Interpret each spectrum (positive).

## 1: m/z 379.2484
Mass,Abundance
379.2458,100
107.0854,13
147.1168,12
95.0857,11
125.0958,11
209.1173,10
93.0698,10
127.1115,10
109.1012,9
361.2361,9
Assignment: Ion formula C22H35O5+; adduct and structure open. Elutes at 254 s.
Assigned peaks: 93.0698 C7H9+; 95.0857 C7H11+; 107.0854 C8H11+; 109.1012 C8H13+; 125.0958 C8H13O+; 127.1115 C8H15O+; 147.1168 C11H15+; 209.1173 C12H17O3+ loss of C10H18O2; 361.2361 C22H33O4+ loss of H2O; 379.2458 C22H35O5+ precursor

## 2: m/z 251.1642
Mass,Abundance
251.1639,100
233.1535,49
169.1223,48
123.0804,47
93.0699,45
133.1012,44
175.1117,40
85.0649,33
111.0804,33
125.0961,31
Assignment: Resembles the [M+H-2H2O]+ spectrum of Dihydroartemisinin (CC1CCC2C(C)C(O)OC3OC4(C)CCC1C32OO4, m/z 249.1485); the precursor differs by +H2. Ion formula C15H23O3+. Treat the relationship as a lead only. Elutes at 249 s.
Assigned peaks: 85.0649 C5H9O+ loss of C10H14O2; 93.0699 C7H9+ loss of C8H14O3; 111.0804 C7H11O+ loss of C8H12O2; 123.0804 C8H11O+ loss of C7H12O2; 125.0961 C8H13O+ loss of C7H10O2; 133.1012 C10H13+ loss of C5H10O3; 175.1117 C12H15O+ loss of C3H8O2; 233.1535 C15H21O2+ loss of H2O; 251.1639 C15H23O3+ precursor

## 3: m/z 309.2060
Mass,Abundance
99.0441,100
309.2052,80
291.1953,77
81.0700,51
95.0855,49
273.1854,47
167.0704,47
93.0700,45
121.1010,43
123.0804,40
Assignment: Ion formula C18H29O4+; adduct and structure open. Elutes at 257 s.
Assigned peaks: 81.0700 C6H9+; 93.0700 C7H9+; 95.0855 C7H11+; 99.0441 C5H7O2+; 121.1010 C9H13+ loss of C9H16O4; 123.0804 C8H11O+ loss of C10H18O3; 167.0704 C9H11O3+ loss of C9H18O; 273.1854 C18H25O2+ loss of 2 H2O; 291.1953 C18H27O3+ loss of H2O; 309.2052 C18H29O4+ precursor

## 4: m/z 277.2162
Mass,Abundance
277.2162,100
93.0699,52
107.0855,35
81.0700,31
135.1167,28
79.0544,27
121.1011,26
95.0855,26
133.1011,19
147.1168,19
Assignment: Ion formula C18H29O2+; adduct and structure open. Elutes at 248 s.
Assigned peaks: 79.0544 C6H7+ loss of C12H22O2; 81.0700 C6H9+ loss of C12H20O2; 93.0699 C7H9+ loss of C11H20O2; 95.0855 C7H11+ loss of C11H18O2; 107.0855 C8H11+ loss of C10H18O2; 121.1011 C9H13+ loss of C9H16O2; 133.1011 C10H13+ loss of C8H16O2; 135.1167 C10H15+ loss of C8H14O2; 147.1168 C11H15+ loss of C7H14O2; 277.2162 C18H29O2+ precursor

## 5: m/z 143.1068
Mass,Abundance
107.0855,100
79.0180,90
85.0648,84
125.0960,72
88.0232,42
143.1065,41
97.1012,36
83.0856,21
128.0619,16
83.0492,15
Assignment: Ion C8H15O2+, likely [M+H]+ of C8H14O2; structure open. Elutes at 256 s.
Assigned peaks: 83.0492 C5H7O+ loss of C3H8O; 83.0856 C6H11+ loss of C2H4O2; 85.0648 C5H9O+ loss of C3H6O; 97.1012 C7H13+ loss of CH2O2; 107.0855 C8H11+ loss of 2 H2O; 125.0960 C8H13O+ loss of H2O; 143.1065 C8H15O2+ precursor
Possible structures for C8H14O2 [M+H]+ (probability): octane-2,7-dione, CC(=O)CCCCC(C)=O (0.08); 3-methylheptane-2,6-dione, CC(=O)CCC(C)C(C)=O (0.04); 2-methyl-6-oxoheptanal, CC(=O)CCCC(C)C=O (0.03); not listed (0.85)

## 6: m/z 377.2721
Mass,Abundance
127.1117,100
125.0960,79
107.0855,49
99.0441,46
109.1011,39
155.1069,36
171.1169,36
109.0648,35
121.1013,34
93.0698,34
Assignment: Formula only (level 4): C20H40O4S, [M+H]+. Elutes at 247 s.
Assigned peaks: 93.0698 C7H9+; 99.0441 C5H7O2+; 107.0855 C8H11+; 109.0648 C7H9O+; 109.1011 C8H13+; 121.1013 C9H13+; 125.0960 C8H13O+; 127.1117 C8H15O+; 155.1069 C9H15O2+; 171.1169 C13H15+

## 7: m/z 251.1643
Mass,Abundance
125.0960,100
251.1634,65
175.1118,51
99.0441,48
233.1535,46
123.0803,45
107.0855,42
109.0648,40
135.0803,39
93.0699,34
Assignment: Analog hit: Dihydroartemisinin | CC1CCC2C(C)C(O)OC3OC4(C)CCC1C32OO4 | [M+H-2H2O]+ | delta +2.0157 | +H2. Ion formula C15H23O3+. Treat the relationship as a lead only. Elutes at 255 s.
Assigned peaks: 93.0699 C7H9+ loss of C8H14O3; 107.0855 C8H11+ loss of C7H12O3; 109.0648 C7H9O+ loss of C8H14O2; 123.0803 C8H11O+ loss of C7H12O2; 125.0960 C8H13O+ loss of C7H10O2; 135.0803 C9H11O+ loss of C6H12O2; 175.1118 C12H15O+ loss of C3H8O2; 233.1535 C15H21O2+ loss of H2O; 251.1634 C15H23O3+ precursor

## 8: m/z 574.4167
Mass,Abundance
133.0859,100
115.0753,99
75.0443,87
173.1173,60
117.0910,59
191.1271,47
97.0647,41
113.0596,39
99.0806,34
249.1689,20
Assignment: Ion C27H60NO11+, likely [M+NH4]+ of C27H56O11; structure open. Elutes at 247 s.
Assigned peaks: 75.0443 C3H7O2+; 97.0647 C6H9O+; 99.0806 C6H11O+; 113.0596 C6H9O2+; 115.0753 C6H11O2+; 117.0910 C6H13O2+; 133.0859 C6H13O3+; 173.1173 C9H17O3+; 191.1271 C9H19O4+; 249.1689 C12H25O5+

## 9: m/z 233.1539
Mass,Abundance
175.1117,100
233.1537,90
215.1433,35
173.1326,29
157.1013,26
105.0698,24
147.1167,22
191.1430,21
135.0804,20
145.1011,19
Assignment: Ion formula C15H21O2+; adduct and structure open. Elutes at 254 s.
Assigned peaks: 105.0698 C8H9+ loss of C7H12O2; 135.0804 C9H11O+ loss of C6H10O; 145.1011 C11H13+ loss of C4H8O2; 147.1167 C11H15+ loss of C4H6O2; 157.1013 C12H13+ loss of C3H8O2; 173.1326 C13H17+ loss of C2H4O2; 175.1117 C12H15O+ loss of C3H6O; 191.1430 C13H19O+ loss of C2H2O; 215.1433 C15H19O+ loss of H2O; 233.1537 C15H21O2+ precursor

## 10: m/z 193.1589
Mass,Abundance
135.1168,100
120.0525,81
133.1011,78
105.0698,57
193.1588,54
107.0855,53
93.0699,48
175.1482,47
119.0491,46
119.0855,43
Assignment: Ion formula C13H21O+; adduct and structure open. Elutes at 252 s.
Assigned peaks: 93.0699 C7H9+ loss of C6H12O; 105.0698 C8H9+ loss of C5H12O; 107.0855 C8H11+ loss of C5H10O; 119.0855 C9H11+ loss of C4H10O; 133.1011 C10H13+ loss of C3H8O; 135.1168 C10H15+ loss of C3H6O; 175.1482 C13H19+ loss of H2O; 193.1588 C13H21O+ precursor

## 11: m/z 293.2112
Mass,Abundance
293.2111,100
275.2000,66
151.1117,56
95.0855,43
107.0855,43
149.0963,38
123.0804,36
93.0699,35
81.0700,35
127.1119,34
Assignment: Ion formula C18H29O3+; adduct and structure open. Elutes at 253 s.
Assigned peaks: 81.0700 C6H9+; 93.0699 C7H9+; 95.0855 C7H11+ loss of C11H18O3; 107.0855 C8H11+ loss of C10H18O3; 123.0804 C8H11O+ loss of C10H18O2; 127.1119 C8H15O+ loss of C10H14O2; 149.0963 C10H13O+ loss of C8H16O2; 151.1117 C10H15O+ loss of C8H14O2; 275.2000 C18H27O2+ loss of H2O; 293.2111 C18H29O3+ precursor

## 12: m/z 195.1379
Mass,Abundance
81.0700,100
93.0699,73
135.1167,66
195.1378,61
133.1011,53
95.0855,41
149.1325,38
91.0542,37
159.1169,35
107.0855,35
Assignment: Ion formula C12H19O2+; adduct and structure open. Elutes at 249 s.
Assigned peaks: 81.0700 C6H9+ loss of C6H10O2; 91.0542 C7H7+ loss of C5H12O2; 93.0699 C7H9+ loss of C5H10O2; 95.0855 C7H11+ loss of C5H8O2; 107.0855 C8H11+ loss of C4H8O2; 133.1011 C10H13+ loss of C2H6O2; 135.1167 C10H15+ loss of C2H4O2; 149.1325 C11H17+ loss of CH2O2; 159.1169 C12H15+ loss of 2 H2O; 195.1378 C12H19O2+ precursor

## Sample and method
Organism listed for the study: Homo sapiens
Acquired on: Q Exactive
Sample: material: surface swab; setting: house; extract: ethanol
Data set: Homechem LCMS data
MassIVE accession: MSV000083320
